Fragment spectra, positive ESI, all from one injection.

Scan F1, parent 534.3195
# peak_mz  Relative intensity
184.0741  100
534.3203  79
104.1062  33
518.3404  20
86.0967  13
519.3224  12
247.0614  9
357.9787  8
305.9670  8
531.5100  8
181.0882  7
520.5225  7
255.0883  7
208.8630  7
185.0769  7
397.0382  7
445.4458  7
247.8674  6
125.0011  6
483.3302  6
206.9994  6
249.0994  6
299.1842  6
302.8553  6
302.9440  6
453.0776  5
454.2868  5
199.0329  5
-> Main product ions: 247.0614 C13H11O5+, 184.0741 C5H15NO4P+, 125.0011 C2H6O4P+, 86.0967 C5H12N+. The ion is C26H49NO8P+. RT = 415 s

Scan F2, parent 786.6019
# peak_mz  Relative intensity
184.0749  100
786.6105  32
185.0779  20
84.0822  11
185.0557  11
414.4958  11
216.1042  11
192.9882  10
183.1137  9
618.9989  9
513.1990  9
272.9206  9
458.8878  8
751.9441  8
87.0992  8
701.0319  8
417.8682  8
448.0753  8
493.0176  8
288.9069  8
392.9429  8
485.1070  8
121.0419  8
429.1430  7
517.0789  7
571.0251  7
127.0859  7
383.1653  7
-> Fragments: 216.1042 C13H14NO2+, 184.0749 C5H15NO4P+, 84.0822 C5H10N+. [M+H]+ of PC 36:2, C44H84NO8P (rule-based lipid annotation). RT = 415 s

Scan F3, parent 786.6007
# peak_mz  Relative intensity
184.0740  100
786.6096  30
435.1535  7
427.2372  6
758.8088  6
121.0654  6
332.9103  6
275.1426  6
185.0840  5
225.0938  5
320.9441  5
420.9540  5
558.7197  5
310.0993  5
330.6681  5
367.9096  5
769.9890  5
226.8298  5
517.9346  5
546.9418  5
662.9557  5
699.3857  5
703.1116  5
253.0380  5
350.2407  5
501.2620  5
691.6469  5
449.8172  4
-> Assigned ions: 184.0740 C5H15NO4P+, 121.0654 C8H9O+. Fragments are those of a phosphatidylcholine. Mass fits PC 36:2, C44H84NO8P, as [M+H]+. RT = 421 s

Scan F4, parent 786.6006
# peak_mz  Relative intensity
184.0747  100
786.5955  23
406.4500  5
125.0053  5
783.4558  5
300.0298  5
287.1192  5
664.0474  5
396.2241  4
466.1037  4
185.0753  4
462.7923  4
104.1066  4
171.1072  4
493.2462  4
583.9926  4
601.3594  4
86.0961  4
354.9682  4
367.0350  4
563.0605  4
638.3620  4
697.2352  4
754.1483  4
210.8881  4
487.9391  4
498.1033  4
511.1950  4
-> Peaks explained: 184.0747 C5H15NO4P+, 86.0961 C5H12N+. [M+H]+ of PC 36:2, C44H84NO8P (rule-based lipid annotation). RT = 423 s

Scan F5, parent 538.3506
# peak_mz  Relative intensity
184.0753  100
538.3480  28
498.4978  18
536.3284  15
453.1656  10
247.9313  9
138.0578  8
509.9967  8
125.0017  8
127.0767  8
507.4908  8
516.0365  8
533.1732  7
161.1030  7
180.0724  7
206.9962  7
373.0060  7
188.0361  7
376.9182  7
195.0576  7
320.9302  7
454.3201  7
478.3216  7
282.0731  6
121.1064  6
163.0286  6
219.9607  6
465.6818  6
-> Main product ions: 188.0361 C10H6NO3+, 184.0753 C5H15NO4P+, 127.0767 C7H11O2+. The ion is C26H53NO8P+. RT = 450 s

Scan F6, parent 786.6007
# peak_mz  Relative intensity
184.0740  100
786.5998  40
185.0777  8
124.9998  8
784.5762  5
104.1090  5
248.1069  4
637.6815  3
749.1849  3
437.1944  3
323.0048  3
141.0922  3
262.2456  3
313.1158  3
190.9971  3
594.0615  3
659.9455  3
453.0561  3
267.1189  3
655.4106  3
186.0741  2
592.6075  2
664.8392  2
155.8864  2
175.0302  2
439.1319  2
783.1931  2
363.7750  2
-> Main product ions: 184.0740 C5H15NO4P+, 124.9998 C2H6O4P+. Fragments are those of a phosphatidylcholine. Mass fits PC 36:2, C44H84NO8P, as [M+H]+. Only the total of carbons and double bonds is known. RT = 451 s

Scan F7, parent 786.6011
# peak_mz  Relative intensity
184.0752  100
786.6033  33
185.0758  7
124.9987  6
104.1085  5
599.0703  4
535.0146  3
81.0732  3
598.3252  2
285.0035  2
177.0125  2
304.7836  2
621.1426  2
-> Fragments: 184.0752 C5H15NO4P+, 104.1085 C5H14NO+. Level 3: PC 36:2 | C44H84NO8P | [M+H]+. Only the total of carbons and double bonds is known. RT = 452 s

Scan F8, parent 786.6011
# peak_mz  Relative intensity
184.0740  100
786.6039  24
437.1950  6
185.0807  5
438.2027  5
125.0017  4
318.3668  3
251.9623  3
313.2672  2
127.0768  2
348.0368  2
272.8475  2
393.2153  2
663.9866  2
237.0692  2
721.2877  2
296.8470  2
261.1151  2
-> phosphatidylcholine; PC 36:2; C44H84NO8P; [M+H]+. RT = 453 s

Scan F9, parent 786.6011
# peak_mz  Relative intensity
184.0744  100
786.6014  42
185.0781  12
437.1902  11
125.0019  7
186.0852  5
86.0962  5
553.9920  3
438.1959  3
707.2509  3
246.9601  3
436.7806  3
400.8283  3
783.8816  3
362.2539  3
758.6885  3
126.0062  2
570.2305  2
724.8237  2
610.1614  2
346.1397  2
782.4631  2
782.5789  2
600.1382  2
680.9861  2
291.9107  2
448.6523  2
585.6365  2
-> Fragment formulas: 184.0744 C5H15NO4P+, 86.0962 C5H12N+. Fragments are those of a phosphatidylcholine. Mass fits PC 36:2, C44H84NO8P, as [M+H]+. RT = 454 s

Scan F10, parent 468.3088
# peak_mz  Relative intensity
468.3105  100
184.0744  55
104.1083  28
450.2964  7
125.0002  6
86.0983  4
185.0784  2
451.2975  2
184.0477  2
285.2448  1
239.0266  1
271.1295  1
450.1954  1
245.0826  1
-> Fragment formulas: 184.0744 C5H15NO4P+, 125.0002 C2H6O4P+, 104.1083 C5H14NO+. Fragments are those of a lysophosphatidylcholine. Mass fits LPC 14:0, C22H46NO7P, as [M+H]+. The spectrum gives chain length, not branching or attachment site. RT = 456 s

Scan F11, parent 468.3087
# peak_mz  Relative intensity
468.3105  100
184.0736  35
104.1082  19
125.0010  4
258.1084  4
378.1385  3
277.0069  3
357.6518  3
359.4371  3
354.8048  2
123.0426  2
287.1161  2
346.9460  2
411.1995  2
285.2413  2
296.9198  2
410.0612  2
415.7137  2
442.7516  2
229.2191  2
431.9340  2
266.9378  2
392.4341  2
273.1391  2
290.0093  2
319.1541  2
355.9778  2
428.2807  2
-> Assigned ions: 428.2807 C19H43NO7P+, 184.0736 C5H15NO4P+, 125.0010 C2H6O4P+, 104.1082 C5H14NO+. LPC 14:0, C22H46NO7P, [M+H]+; lysophosphatidylcholine by its class-specific fragments. Branching and the place of the chain on the backbone are not determined. RT = 458 s

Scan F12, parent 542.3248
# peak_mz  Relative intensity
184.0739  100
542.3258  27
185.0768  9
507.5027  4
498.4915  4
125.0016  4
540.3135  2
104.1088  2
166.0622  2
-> Lipid: LPC 20:5 (C28H48NO7P, [M+H]+). The chain is known only by its carbons and double bonds. RT = 460 s

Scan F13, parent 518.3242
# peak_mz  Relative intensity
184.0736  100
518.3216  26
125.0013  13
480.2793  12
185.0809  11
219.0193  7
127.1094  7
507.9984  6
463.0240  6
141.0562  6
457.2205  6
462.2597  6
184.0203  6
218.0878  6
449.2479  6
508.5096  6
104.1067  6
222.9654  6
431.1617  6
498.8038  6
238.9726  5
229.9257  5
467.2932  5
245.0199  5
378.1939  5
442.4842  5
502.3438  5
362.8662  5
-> Assigned ions: 184.0736 C5H15NO4P+, 141.0562 C7H9O3+, 125.0013 C2H6O4P+, 104.1067 C5H14NO+. LPC 18:3, C26H48NO7P, [M+H]+; lysophosphatidylcholine by its class-specific fragments. RT = 461 s

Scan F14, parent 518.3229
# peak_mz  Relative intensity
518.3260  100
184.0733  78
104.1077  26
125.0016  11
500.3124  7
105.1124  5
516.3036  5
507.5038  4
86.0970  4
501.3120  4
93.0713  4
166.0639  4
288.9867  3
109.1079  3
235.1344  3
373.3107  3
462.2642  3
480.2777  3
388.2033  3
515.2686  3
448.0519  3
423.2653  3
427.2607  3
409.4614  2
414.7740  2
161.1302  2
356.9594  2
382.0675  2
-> Main product ions: 104.1077 C5H14NO+, 93.0713 C7H9+, 86.0970 C5H12N+. [M+H]+ of LPC 18:3, C26H48NO7P (rule-based lipid annotation). The chain is known only by its carbons and double bonds. RT = 463 s

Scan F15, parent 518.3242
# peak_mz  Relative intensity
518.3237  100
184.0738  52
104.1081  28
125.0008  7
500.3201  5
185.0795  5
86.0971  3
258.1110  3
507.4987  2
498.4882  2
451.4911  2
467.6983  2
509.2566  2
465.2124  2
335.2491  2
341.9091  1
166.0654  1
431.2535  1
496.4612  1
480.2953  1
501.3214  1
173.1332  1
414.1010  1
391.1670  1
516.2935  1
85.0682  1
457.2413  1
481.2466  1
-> Assigned ions: 184.0738 C5H15NO4P+, 125.0008 C2H6O4P+, 104.1081 C5H14NO+. [M+H]+ of LPC 18:3, C26H48NO7P (rule-based lipid annotation). Double-bond position and branching are not determined. RT = 464 s

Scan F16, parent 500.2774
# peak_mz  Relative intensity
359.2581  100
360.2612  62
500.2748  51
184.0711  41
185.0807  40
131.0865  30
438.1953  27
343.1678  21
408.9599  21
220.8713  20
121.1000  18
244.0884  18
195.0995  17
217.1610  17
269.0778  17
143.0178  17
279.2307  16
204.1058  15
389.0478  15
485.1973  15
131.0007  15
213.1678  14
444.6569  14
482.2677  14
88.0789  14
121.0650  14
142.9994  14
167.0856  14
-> Fragments: 343.1678 C17H28O5P+, 217.1610 C15H21O+, 131.0865 C10H11+. Level 4: C25H43NO7P+. RT = 464 s

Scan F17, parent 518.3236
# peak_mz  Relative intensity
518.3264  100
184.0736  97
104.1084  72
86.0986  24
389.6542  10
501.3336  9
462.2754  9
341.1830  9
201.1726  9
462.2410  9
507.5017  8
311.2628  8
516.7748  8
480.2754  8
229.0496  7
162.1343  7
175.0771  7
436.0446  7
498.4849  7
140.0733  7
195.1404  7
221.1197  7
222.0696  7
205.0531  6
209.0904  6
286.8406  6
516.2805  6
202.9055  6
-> Fragment formulas: 229.0496 C6H14O7P+, 221.1197 C13H17O3+, 184.0736 C5H15NO4P+, 175.0771 C11H11O2+, 104.1084 C5H14NO+. [M+H]+ of LPC 18:3, C26H48NO7P (rule-based lipid annotation). RT = 465 s

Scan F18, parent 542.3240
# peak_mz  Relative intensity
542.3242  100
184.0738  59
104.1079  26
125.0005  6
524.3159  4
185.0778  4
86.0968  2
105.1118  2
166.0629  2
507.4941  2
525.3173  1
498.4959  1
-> Fragment formulas: 524.3159 C28H47NO6P+, 184.0738 C5H15NO4P+, 125.0005 C2H6O4P+, 104.1079 C5H14NO+. Level 3: LPC 20:5 | C28H48NO7P | [M+H]+. Double-bond position and branching are not determined. RT = 466 s

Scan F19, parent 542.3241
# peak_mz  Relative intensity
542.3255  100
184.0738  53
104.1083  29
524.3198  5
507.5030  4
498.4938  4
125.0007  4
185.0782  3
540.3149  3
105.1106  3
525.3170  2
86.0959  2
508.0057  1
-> Assigned ions: 184.0738 C5H15NO4P+, 104.1083 C5H14NO+. lysophosphatidylcholine; LPC 20:5; C28H48NO7P; [M+H]+. The chain is known only by its carbons and double bonds. RT = 467 s

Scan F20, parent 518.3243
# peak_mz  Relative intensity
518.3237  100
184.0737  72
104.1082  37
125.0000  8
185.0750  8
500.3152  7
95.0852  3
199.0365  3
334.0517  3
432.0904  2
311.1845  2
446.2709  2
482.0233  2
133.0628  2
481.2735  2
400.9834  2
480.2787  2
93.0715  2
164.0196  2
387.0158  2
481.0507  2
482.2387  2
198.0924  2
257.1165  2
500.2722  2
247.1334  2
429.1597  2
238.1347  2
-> Fragments: 500.3152 C26H47NO6P+, 184.0737 C5H15NO4P+, 125.0000 C2H6O4P+, 104.1082 C5H14NO+. Lipid: LPC 18:3 (C26H48NO7P, [M+H]+). The chain is known only by its carbons and double bonds. RT = 468 s

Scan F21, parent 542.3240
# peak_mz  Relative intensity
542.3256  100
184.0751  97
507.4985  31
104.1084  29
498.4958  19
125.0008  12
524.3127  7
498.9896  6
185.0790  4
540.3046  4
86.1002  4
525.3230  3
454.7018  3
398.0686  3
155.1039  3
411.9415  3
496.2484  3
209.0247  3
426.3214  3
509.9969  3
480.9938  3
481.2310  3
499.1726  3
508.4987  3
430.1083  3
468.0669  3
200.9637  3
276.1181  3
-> Peaks explained: 184.0751 C5H15NO4P+, 125.0008 C2H6O4P+, 104.1084 C5H14NO+. Lipid: LPC 20:5 (C28H48NO7P, [M+H]+). The chain is known only by its carbons and double bonds. RT = 469 s

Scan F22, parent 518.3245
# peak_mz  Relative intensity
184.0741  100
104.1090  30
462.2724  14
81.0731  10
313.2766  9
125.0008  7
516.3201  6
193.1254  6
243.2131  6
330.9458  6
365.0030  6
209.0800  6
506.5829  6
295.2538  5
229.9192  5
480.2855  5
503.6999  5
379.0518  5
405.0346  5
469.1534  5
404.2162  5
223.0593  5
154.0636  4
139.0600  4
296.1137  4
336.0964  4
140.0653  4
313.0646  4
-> Main product ions: 313.2766 C19H37O3+, 184.0741 C5H15NO4P+. [M+H]+ of LPC 18:3, C26H48NO7P (rule-based lipid annotation). RT = 469 s

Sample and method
Organism or sample type: Mus musculus
Mass spectrometer: maXis 4G
Study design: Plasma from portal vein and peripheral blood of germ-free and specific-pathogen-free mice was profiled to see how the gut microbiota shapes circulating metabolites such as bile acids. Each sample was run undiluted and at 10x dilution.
Sample: dose: undiluted; material: portal vein blood plasma; extract: methanol; setting: specific-pathogen-free
Study: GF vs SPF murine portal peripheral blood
